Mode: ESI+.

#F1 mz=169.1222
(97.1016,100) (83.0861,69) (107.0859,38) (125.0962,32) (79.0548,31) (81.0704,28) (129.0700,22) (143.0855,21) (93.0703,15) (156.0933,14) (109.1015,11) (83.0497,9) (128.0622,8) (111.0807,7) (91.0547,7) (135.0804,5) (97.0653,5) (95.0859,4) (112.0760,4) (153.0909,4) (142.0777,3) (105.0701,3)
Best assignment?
Ion formula C10H17O2+; adduct and structure open. Confidence 1.00. Eluted at 592 s.
Fragment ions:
- 135.0804 C9H11O+ (CH6O lost)
- 125.0962 C8H13O+ (C2H4O lost)
- 111.0807 C7H11O+ (C3H6O lost)
- 109.1015 C8H13+ (C2H4O2 lost)
- 107.0859 C8H11+ (C2H6O2 lost)
- 97.1016 C7H13+ (C3H4O2 lost)
- 97.0653 C6H9O+ (C4H8O lost)
- 95.0859 C7H11+ (C3H6O2 lost)
- 93.0703 C7H9+ (C3H8O2 lost)
- 91.0547 C7H7+ (C3H10O2 lost)
- 83.0861 C6H11+ (C4H6O2 lost)
- 83.0497 C5H7O+ (C5H10O lost)
- 81.0704 C6H9+ (C4H8O2 lost)
- 79.0548 C6H7+ (C4H10O2 lost)

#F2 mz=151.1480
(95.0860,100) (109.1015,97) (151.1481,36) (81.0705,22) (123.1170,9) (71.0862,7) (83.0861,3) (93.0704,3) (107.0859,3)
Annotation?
Ion formula C11H19+; adduct and structure open. Confidence 1.00. Eluted at 571 s.
Fragment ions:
- 151.1481 C11H19+ (precursor)
- 123.1170 C9H15+ (C2H4 lost)
- 109.1015 C8H13+ (C3H6 lost)
- 95.0860 C7H11+ (C4H8 lost)
- 81.0705 C6H9+ (C5H10 lost)
- 71.0862 C5H11+ (C6H8 lost)

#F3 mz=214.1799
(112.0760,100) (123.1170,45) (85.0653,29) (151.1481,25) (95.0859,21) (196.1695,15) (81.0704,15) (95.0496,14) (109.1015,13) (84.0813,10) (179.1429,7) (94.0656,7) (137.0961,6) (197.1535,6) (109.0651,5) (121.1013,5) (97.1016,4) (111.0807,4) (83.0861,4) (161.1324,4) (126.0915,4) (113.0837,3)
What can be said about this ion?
Ion formula C12H24NO2+; adduct and structure open. Confidence 0.98. Eluted at 571 s.
Fragment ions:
- 197.1535 C12H21O2+ (NH3 lost)
- 196.1695 C12H22NO+ (H2O lost)
- 179.1429 C12H19O+ (H2O + NH3 lost)
- 151.1481 C11H19+ (CH5NO2 lost)
- 137.0961 C9H13O+ (C3H11NO lost)
- 123.1170 C9H15+ (C3H9NO2 lost)
- 121.1013 C9H13+ (C3H11NO2 lost)
- 112.0760 C6H10NO+
- 111.0807 C7H11O+
- 109.1015 C8H13+
- 109.0651 C7H9O+
- 97.1016 C7H13+
- 95.0859 C7H11+
- 95.0496 C6H7O+
- 94.0656 C6H8N+
- 85.0653 C5H9O+
- 84.0813 C5H10N+
- 83.0861 C6H11+
- 81.0704 C6H9+

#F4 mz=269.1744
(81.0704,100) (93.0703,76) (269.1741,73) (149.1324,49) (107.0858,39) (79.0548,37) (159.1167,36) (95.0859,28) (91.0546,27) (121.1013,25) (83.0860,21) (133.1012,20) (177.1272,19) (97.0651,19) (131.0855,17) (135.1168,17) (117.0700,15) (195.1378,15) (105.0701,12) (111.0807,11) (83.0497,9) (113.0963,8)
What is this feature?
Ion formula C15H25O4+; adduct and structure open. Confidence 1.00. Eluted at 572 s.
Fragment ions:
- 269.1741 C15H25O4+ (precursor)
- 195.1378 C12H19O2+ (C3H6O2 lost)
- 177.1272 C12H17O+ (C3H8O3 lost)
- 159.1167 C12H15+
- 149.1324 C11H17+
- 135.1168 C10H15+
- 133.1012 C10H13+
- 131.0855 C10H11+
- 121.1013 C9H13+
- 117.0700 C9H9+
- 113.0963 C7H13O+
- 111.0807 C7H11O+
- 107.0858 C8H11+
- 105.0701 C8H9+
- 97.0651 C6H9O+
- 95.0859 C7H11+
- 93.0703 C7H9+
- 91.0546 C7H7+
- 83.0860 C6H11+
- 83.0497 C5H7O+
- 81.0704 C6H9+
- 79.0548 C6H7+

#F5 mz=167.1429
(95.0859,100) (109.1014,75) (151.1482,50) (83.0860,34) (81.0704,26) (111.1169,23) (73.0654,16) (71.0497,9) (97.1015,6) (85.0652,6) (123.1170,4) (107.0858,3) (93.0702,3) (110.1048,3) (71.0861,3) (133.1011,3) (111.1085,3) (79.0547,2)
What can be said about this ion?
Ion formula C11H19O+; adduct and structure open. Confidence 1.00. Eluted at 574 s.
Fragment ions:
- 111.1169 C8H15+ (C3H4O lost)
- 109.1014 C8H13+ (C3H6O lost)
- 97.1015 C7H13+ (C4H6O lost)
- 95.0859 C7H11+ (C4H8O lost)
- 85.0652 C5H9O+ (C6H10 lost)
- 83.0860 C6H11+ (C5H8O lost)
- 81.0704 C6H9+ (C5H10O lost)
- 73.0654 C4H9O+ (C7H10 lost)
- 71.0497 C4H7O+ (C7H12 lost)

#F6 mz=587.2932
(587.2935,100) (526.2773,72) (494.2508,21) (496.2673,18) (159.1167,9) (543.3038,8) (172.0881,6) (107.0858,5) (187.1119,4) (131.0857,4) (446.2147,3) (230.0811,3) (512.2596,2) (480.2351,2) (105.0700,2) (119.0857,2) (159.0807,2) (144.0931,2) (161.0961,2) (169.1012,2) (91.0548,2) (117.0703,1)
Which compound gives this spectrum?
Level 3: related to the [M+Na]+ ion of Geldanamycin, COc1c(O)cc2c(O)c1C=C(C)CC(OC)C(O)C(C)C=C(C)C(OC(N)=O)C(OC)C=CC=C(C)C(=O)N2, with +H4 (+4.0313 Da). Formula C29H44N2O9, [M+Na]+. Suggests four more hydrogens. The scaffold is a hypothesis. Eluted at 572 s.
Fragment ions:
- 587.2935 C29H44N2NaO9+ (precursor)
- 543.3038 C28H44N2NaO7+ (CO2 lost)
- 526.2773 C28H41NNaO7+ (CH3NO2 lost)
- 496.2673 C27H39NNaO6+ (C2H5NO3 lost)
- 494.2508 C27H37NNaO6+ (C2H7NO3 lost)
- 446.2147 C22H33NNaO7+
- 187.1119 C13H15O+
- 169.1012 C13H13+
- 161.0961 C11H13O+
- 159.1167 C12H15+
- 159.0807 C11H11O+
- 131.0857 C10H11+
- 119.0857 C9H11+
- 117.0703 C9H9+
- 107.0858 C8H11+
- 105.0700 C8H9+

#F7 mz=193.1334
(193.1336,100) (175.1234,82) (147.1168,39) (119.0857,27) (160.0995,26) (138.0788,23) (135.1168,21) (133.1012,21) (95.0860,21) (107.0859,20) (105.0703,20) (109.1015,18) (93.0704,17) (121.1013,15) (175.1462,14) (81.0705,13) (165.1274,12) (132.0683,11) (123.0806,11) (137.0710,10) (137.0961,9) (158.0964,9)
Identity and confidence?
C11H17N2O+; most likely C11H16N2O as [M+H]+. No structure assigned. Confidence 0.92. Eluted at 576 s.
Fragment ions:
- 193.1336 C11H17N2O+ (precursor)
- 175.1234 C11H15N2+ (H2O lost)
- 160.0995 C10H12N2+•
- 158.0964 C11H12N+ (H2O + NH3 lost)
- 138.0788 C7H10N2O+•
- 137.0961 C9H13O+ (C2H4N2 lost)
- 137.0710 C7H9N2O+ (C4H8 lost)
- 135.1168 C10H15+ (CH2N2O lost)
- 133.1012 C10H13+ (CH4N2O lost)
- 132.0683 C8H8N2+•
- 123.0806 C8H11O+ (C3H6N2 lost)
- 121.1013 C9H13+ (C2H4N2O lost)
- 119.0857 C9H11+ (C2H6N2O lost)
- 109.1015 C8H13+ (C3H4N2O lost)
- 107.0859 C8H11+ (C3H6N2O lost)
- 105.0703 C8H9+ (C3H8N2O lost)
- 95.0860 C7H11+ (C4H6N2O lost)
- 93.0704 C7H9+
- 81.0705 C6H9+

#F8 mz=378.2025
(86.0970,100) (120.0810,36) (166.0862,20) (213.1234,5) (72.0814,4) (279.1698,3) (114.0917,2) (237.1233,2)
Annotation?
C19H28N3O5+; most likely C19H27N3O5 as [M+H]+. No structure assigned. Confidence 0.99. Eluted at 586 s.
Fragment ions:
- 213.1234 C10H17N2O3+
- 166.0862 C9H12NO2+
- 120.0810 C8H10N+
- 86.0970 C5H12N+

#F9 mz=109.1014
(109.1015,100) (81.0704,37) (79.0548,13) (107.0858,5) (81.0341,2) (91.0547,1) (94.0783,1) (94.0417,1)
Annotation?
Ion formula C8H13+; adduct and structure open. Confidence 1.00. Eluted at 572 s.
Fragment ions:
- 109.1015 C8H13+ (precursor)
- 81.0704 C6H9+ (C2H4 lost)
- 79.0548 C6H7+ (C2H6 lost)

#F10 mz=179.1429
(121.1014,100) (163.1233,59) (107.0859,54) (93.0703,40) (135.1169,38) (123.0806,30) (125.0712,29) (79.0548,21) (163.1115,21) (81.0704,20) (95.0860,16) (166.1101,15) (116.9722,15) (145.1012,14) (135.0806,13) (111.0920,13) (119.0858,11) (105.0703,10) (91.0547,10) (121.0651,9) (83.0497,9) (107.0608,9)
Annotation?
Ion formula C12H19O+; adduct and structure open. Confidence 1.00. Eluted at 586 s.
Fragment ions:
- 163.1115 C11H15O+ (CH4 lost)
- 145.1012 C11H13+ (CH6O lost)
- 135.1169 C10H15+ (C2H4O lost)
- 135.0806 C9H11O+ (C3H8 lost)
- 123.0806 C8H11O+ (C4H8 lost)
- 121.1014 C9H13+ (C3H6O lost)
- 121.0651 C8H9O+ (C4H10 lost)
- 119.0858 C9H11+ (C3H8O lost)
- 107.0859 C8H11+ (C4H8O lost)
- 105.0703 C8H9+ (C4H10O lost)
- 95.0860 C7H11+ (C5H8O lost)
- 93.0703 C7H9+ (C5H10O lost)
- 91.0547 C7H7+ (C5H12O lost)
- 83.0497 C5H7O+ (C7H12 lost)
- 81.0704 C6H9+ (C6H10O lost)
- 79.0548 C6H7+

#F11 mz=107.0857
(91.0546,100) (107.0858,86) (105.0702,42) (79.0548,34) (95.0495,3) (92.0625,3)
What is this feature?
Ion formula C8H11+; adduct and structure open. Confidence 1.00. Eluted at 575 s.
Fragment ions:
- 107.0858 C8H11+ (precursor)
- 91.0546 C7H7+ (CH4 lost)
- 79.0548 C6H7+ (C2H4 lost)
Structure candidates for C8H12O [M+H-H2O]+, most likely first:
- 2,5-dimethylcyclohexa-2,4-dien-1-ol, CC1=CC=C(C)C(O)C1 (0.07)
- 1,5-dimethylcyclohexa-2,4-dien-1-ol, CC1=CC=CC(C)(O)C1 (0.06)
- 1,4-dimethylcyclohexa-2,4-dien-1-ol, CC1=CCC(C)(O)C=C1 (0.05)
- something else (0.82)

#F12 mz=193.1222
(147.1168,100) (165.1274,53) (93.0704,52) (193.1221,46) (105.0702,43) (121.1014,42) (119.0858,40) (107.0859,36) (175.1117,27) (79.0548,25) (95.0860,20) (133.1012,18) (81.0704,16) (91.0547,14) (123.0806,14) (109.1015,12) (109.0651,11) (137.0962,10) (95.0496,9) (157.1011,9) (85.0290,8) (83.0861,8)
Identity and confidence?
Ion formula C12H17O2+; adduct and structure open. Confidence 1.00. Eluted at 570 s.
Fragment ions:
- 193.1221 C12H17O2+ (precursor)
- 175.1117 C12H15O+ (H2O lost)
- 165.1274 C11H17O+ (CO lost)
- 157.1011 C12H13+ (2 H2O lost)
- 147.1168 C11H15+ (CH2O2 lost)
- 137.0962 C9H13O+ (C3H4O lost)
- 133.1012 C10H13+ (C2H4O2 lost)
- 123.0806 C8H11O+ (C4H6O lost)
- 121.1014 C9H13+ (C3H4O2 lost)
- 119.0858 C9H11+ (C3H6O2 lost)
- 109.1015 C8H13+ (C4H4O2 lost)
- 109.0651 C7H9O+ (C5H8O lost)
- 107.0859 C8H11+ (C4H6O2 lost)
- 105.0702 C8H9+ (C4H8O2 lost)
- 95.0860 C7H11+ (C5H6O2 lost)
- 95.0496 C6H7O+ (C6H10O lost)
- 93.0704 C7H9+
- 91.0547 C7H7+
- 85.0290 C4H5O2+
- 83.0861 C6H11+
- 81.0704 C6H9+
- 79.0548 C6H7+

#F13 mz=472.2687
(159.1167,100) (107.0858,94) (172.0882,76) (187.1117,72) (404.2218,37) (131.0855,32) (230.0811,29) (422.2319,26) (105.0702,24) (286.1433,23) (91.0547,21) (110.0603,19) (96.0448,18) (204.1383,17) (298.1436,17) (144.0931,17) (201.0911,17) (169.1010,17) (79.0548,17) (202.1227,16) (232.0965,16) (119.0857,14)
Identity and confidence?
Ion formula C27H38NO6+; adduct and structure open. Confidence 0.97. Eluted at 573 s.
Fragment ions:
- 422.2319 C26H32NO4+ (CH6O2 lost)
- 404.2218 C26H30NO3+ (CH8O3 lost)
- 298.1436 C18H20NO3+
- 286.1433 C17H20NO3+
- 232.0965 C13H14NO3+
- 230.0811 C13H12NO3+
- 204.1383 C13H18NO+
- 202.1227 C13H16NO+
- 201.0911 C13H13O2+
- 187.1117 C13H15O+
- 172.0882 C12H12O+•
- 169.1010 C13H13+
- 159.1167 C12H15+
- 144.0931 C11H12+•
- 131.0855 C10H11+
- 119.0857 C9H11+
- 110.0603 C6H8NO+
- 107.0858 C8H11+
- 105.0702 C8H9+
- 96.0448 C5H6NO+
- 91.0547 C7H7+
- 79.0548 C6H7+

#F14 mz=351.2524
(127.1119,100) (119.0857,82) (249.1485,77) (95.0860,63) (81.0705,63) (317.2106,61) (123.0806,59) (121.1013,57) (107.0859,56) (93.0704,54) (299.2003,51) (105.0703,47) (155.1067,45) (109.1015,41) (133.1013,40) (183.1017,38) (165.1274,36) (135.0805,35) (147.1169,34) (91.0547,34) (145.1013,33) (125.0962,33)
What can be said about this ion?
The ion is best explained as C21H35O4+. Eluted at 587 s.
Fragment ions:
- 317.2106 C20H29O3+ (CH6O lost)
- 299.2003 C20H27O2+ (CH8O2 lost)
- 249.1485 C15H21O3+
- 183.1017 C10H15O3+
- 165.1274 C11H17O+
- 155.1067 C9H15O2+
- 147.1169 C11H15+
- 145.1013 C11H13+
- 135.0805 C9H11O+
- 133.1013 C10H13+
- 127.1119 C8H15O+
- 125.0962 C8H13O+
- 123.0806 C8H11O+
- 121.1013 C9H13+
- 119.0857 C9H11+
- 109.1015 C8H13+
- 107.0859 C8H11+
- 105.0703 C8H9+
- 95.0860 C7H11+
- 93.0704 C7H9+
- 91.0547 C7H7+
- 81.0705 C6H9+

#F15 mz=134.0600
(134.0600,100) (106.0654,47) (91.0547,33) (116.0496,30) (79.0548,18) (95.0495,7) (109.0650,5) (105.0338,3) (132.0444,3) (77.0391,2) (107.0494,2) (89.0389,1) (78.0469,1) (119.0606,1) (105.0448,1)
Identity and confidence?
Ion formula C8H8NO+; adduct and structure open. Confidence 1.00. Eluted at 581 s.
Fragment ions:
- 134.0600 C8H8NO+ (precursor)
- 116.0496 C8H6N+ (H2O lost)
- 107.0494 C7H7O+ (HCN lost)
- 106.0654 C7H8N+ (CO lost)
- 105.0338 C7H5O+ (CH3N lost)
- 95.0495 C6H7O+ (C2HN lost)
- 91.0547 C7H7+ (HNCO lost)
- 79.0548 C6H7+ (C2HNO lost)
- 77.0391 C6H5+ (C2H3NO lost)
Structure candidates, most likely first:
- Isoindolin-1-one, OC1=NCc2ccccc21 as [M+H]+ (0.24)
- 2-Oxindole, O=C1Cc2ccccc2N1 as [M+H]+ (0.07)
- N-Methylanthranilic Acid, CNc1ccccc1C(=O)O as [M+H-H2O]+ (0.05)
- something else (0.64)

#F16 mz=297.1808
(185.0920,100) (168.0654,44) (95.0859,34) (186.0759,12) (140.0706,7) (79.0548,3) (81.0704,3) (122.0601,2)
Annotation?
C15H25N2O4+; most likely C15H24N2O4 as [M+H]+. No structure assigned. Confidence 0.71. Eluted at 579 s.
Fragment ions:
- 186.0759 C8H12NO4+
- 185.0920 C8H13N2O3+
- 168.0654 C8H10NO3+
- 140.0706 C7H10NO2+
- 95.0859 C7H11+

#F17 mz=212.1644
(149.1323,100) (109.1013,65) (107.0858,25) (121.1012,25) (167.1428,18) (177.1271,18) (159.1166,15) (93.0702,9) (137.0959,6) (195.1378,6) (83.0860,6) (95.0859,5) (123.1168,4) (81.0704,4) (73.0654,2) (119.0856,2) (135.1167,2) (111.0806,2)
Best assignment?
Ion formula C12H22NO2+; adduct and structure open. Confidence 1.00. Eluted at 573 s.
Fragment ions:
- 195.1378 C12H19O2+ (NH3 lost)
- 177.1271 C12H17O+ (H2O + NH3 lost)
- 167.1428 C11H19O+ (CH3NO lost)
- 159.1166 C12H15+ (2 H2O + NH3 lost)
- 149.1323 C11H17+ (CH5NO2 lost)
- 137.0959 C9H13O+ (C3H9NO lost)
- 123.1168 C9H15+ (C3H7NO2 lost)
- 121.1012 C9H13+ (C3H9NO2 lost)
- 109.1013 C8H13+
- 107.0858 C8H11+
- 95.0859 C7H11+
- 93.0702 C7H9+
- 83.0860 C6H11+
- 81.0704 C6H9+

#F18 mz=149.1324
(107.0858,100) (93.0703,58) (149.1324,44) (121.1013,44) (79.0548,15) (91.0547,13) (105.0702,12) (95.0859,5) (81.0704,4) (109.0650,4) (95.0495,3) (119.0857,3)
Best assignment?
Ion formula C11H17+; adduct and structure open. Confidence 1.00. Eluted at 573 s.
Fragment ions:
- 149.1324 C11H17+ (precursor)
- 121.1013 C9H13+ (C2H4 lost)
- 107.0858 C8H11+ (C3H6 lost)
- 105.0702 C8H9+ (C3H8 lost)
- 95.0859 C7H11+ (C4H6 lost)
- 93.0703 C7H9+ (C4H8 lost)
- 91.0547 C7H7+ (C4H10 lost)
- 81.0704 C6H9+ (C5H8 lost)
- 79.0548 C6H7+ (C5H10 lost)

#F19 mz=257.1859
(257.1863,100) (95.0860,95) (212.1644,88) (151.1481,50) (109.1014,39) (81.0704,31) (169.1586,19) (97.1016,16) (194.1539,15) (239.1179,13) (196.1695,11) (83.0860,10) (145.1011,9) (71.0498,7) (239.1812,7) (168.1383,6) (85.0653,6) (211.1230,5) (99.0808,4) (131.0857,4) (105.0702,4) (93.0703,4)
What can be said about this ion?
C13H25N2O3+; most likely C13H24N2O3 as [M+H]+. No structure assigned. Likely class: Carboxylic acids and derivatives. Confidence 0.95. Eluted at 591 s.
Fragment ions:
- 257.1863 C13H25N2O3+ (precursor)
- 212.1644 C12H22NO2+ (CH3NO lost)
- 196.1695 C12H22NO+ (CH3NO2 lost)
- 194.1539 C12H20NO+ (CH5NO2 lost)
- 169.1586 C11H21O+ (C2H4N2O2 lost)
- 168.1383 C10H18NO+ (C3H7NO2 lost)
- 151.1481 C11H19+
- 145.1011 C11H13+
- 131.0857 C10H11+
- 109.1014 C8H13+
- 105.0702 C8H9+
- 99.0808 C6H11O+
- 97.1016 C7H13+
- 95.0860 C7H11+
- 93.0703 C7H9+
- 85.0653 C5H9O+
- 83.0860 C6H11+
- 81.0704 C6H9+
- 71.0498 C4H7O+

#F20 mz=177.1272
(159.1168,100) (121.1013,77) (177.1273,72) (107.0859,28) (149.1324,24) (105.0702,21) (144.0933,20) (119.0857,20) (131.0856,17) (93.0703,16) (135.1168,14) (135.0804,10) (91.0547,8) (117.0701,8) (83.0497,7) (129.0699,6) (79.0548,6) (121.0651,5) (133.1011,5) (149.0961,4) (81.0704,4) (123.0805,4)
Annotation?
Ion formula C12H17O+; adduct and structure open. Confidence 1.00. May be an in-source fragment of F17. Eluted at 573 s.
Fragment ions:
- 177.1273 C12H17O+ (precursor)
- 159.1168 C12H15+ (H2O lost)
- 149.1324 C11H17+ (CO lost)
- 149.0961 C10H13O+ (C2H4 lost)
- 144.0933 C11H12+•
- 135.1168 C10H15+ (C2H2O lost)
- 135.0804 C9H11O+ (C3H6 lost)
- 133.1011 C10H13+ (C2H4O lost)
- 131.0856 C10H11+ (C2H6O lost)
- 129.0699 C10H9+ (C2H8O lost)
- 121.1013 C9H13+ (C3H4O lost)
- 121.0651 C8H9O+ (C4H8 lost)
- 119.0857 C9H11+ (C3H6O lost)
- 117.0701 C9H9+ (C3H8O lost)
- 107.0859 C8H11+ (C4H6O lost)
- 105.0702 C8H9+ (C4H8O lost)
- 93.0703 C7H9+ (C5H8O lost)
- 91.0547 C7H7+ (C5H10O lost)
- 83.0497 C5H7O+ (C7H10 lost)
- 79.0548 C6H7+ (C6H10O lost)

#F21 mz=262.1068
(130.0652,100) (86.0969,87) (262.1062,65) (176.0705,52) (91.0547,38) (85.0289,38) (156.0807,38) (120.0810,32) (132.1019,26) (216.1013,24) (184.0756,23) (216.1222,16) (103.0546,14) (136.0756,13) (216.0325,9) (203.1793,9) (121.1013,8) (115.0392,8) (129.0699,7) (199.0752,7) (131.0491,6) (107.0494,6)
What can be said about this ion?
C14H16NO4+; most likely C14H15NO4 as [M+H]+. No structure assigned. Confidence 0.92. Eluted at 582 s.
Fragment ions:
- 262.1062 C14H16NO4+ (precursor)
- 216.1013 C13H14NO2+ (CH2O2 lost)
- 199.0752 C13H11O2+ (CH5NO2 lost)
- 184.0756 C12H10NO+ (C2H6O3 lost)
- 176.0705 C10H10NO2+ (C4H6O2 lost)
- 156.0807 C11H10N+
- 136.0756 C8H10NO+
- 131.0491 C9H7O+
- 130.0652 C9H8N+
- 129.0699 C10H9+
- 121.1013 C9H13+
- 120.0810 C8H10N+
- 115.0392 C5H7O3+
- 107.0494 C7H7O+
- 103.0546 C8H7+
- 91.0547 C7H7+
- 85.0289 C4H5O2+

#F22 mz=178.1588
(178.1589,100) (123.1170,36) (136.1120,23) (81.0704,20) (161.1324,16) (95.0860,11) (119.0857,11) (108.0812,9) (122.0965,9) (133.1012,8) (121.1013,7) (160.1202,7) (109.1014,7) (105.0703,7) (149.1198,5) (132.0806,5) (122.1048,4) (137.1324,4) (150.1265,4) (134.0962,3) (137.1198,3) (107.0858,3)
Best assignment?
Ion formula C12H20N+; adduct and structure open. Confidence 0.99. Eluted at 572 s.
Fragment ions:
- 178.1589 C12H20N+ (precursor)
- 161.1324 C12H17+ (NH3 lost)
- 149.1198 C10H15N+•
- 137.1324 C10H17+ (C2H3N lost)
- 136.1120 C9H14N+ (C3H6 lost)
- 134.0962 C9H12N+ (C3H8 lost)
- 133.1012 C10H13+ (C2H7N lost)
- 123.1170 C9H15+ (C3H5N lost)
- 122.0965 C8H12N+ (C4H8 lost)
- 121.1013 C9H13+ (C3H7N lost)
- 119.0857 C9H11+ (C3H9N lost)
- 109.1014 C8H13+ (C4H7N lost)
- 108.0812 C7H10N+ (C5H10 lost)
- 107.0858 C8H11+ (C4H9N lost)
- 105.0703 C8H9+ (C4H11N lost)
- 95.0860 C7H11+ (C5H9N lost)
- 81.0704 C6H9+ (C6H11N lost)

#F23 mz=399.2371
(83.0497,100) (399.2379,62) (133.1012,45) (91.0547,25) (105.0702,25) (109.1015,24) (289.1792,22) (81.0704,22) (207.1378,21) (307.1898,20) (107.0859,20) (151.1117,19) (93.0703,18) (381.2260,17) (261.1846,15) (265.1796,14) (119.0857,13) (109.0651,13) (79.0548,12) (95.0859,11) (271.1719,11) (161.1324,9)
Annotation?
Formula only (level 4): ion C21H35O7+; adduct uncertain. Eluted at 576 s.
Fragment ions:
- 399.2379 C21H35O7+ (precursor)
- 307.1898 C18H27O4+ (C3H8O3 lost)
- 289.1792 C18H25O3+
- 265.1796 C16H25O3+
- 261.1846 C17H25O2+
- 207.1378 C13H19O2+
- 161.1324 C12H17+
- 151.1117 C10H15O+
- 133.1012 C10H13+
- 119.0857 C9H11+
- 109.1015 C8H13+
- 109.0651 C7H9O+
- 107.0859 C8H11+
- 105.0702 C8H9+
- 95.0859 C7H11+
- 93.0703 C7H9+
- 91.0547 C7H7+
- 83.0497 C5H7O+
- 81.0704 C6H9+
- 79.0548 C6H7+

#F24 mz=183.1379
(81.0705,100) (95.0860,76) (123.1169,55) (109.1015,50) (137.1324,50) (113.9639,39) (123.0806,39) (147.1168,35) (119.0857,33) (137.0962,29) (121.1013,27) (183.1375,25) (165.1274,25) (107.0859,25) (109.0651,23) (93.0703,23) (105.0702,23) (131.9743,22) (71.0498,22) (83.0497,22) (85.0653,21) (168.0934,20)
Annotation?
Ion formula C11H19O2+; adduct and structure open. Confidence 1.00. Eluted at 583 s.
Fragment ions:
- 183.1375 C11H19O2+ (precursor)
- 165.1274 C11H17O+ (H2O lost)
- 147.1168 C11H15+ (2 H2O lost)
- 137.1324 C10H17+ (CH2O2 lost)
- 137.0962 C9H13O+ (C2H6O lost)
- 123.1169 C9H15+ (C2H4O2 lost)
- 123.0806 C8H11O+ (C3H8O lost)
- 121.1013 C9H13+ (C2H6O2 lost)
- 119.0857 C9H11+ (C2H8O2 lost)
- 109.1015 C8H13+ (C3H6O2 lost)
- 109.0651 C7H9O+ (C4H10O lost)
- 107.0859 C8H11+ (C3H8O2 lost)
- 105.0702 C8H9+ (C3H10O2 lost)
- 95.0860 C7H11+ (C4H8O2 lost)
- 93.0703 C7H9+ (C4H10O2 lost)
- 85.0653 C5H9O+ (C6H10O lost)
- 83.0497 C5H7O+
- 81.0705 C6H9+
- 71.0498 C4H7O+

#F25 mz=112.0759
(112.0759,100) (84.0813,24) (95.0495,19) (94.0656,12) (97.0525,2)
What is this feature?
C6H10NO+; most likely C6H9NO as [M+H]+. No structure assigned. Confidence 0.90. Eluted at 571 s.
Fragment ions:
- 112.0759 C6H10NO+ (precursor)
- 95.0495 C6H7O+ (NH3 lost)
- 94.0656 C6H8N+ (H2O lost)
- 84.0813 C5H10N+ (CO lost)
Structure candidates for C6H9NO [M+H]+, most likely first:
- 5-Imino-2-methyl-1-cyclopenten-1-ol, CC1=C(O)C(=N)CC1 (0.07)
- 3-methyl-3,4-dihydro-1H-pyridin-2-one, CC1CC=CNC1=O (0.04)
- 3-amino-2-methylcyclopent-2-en-1-one, CC1=C(N)CCC1=O (0.03)
- something else (0.86)

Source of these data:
Species: Streptomyces clavuligerus
Sample metadata: strain: ATCC 27064
Project: Streptomyces clavuligerus Lab
Tags: Specialized metabolites
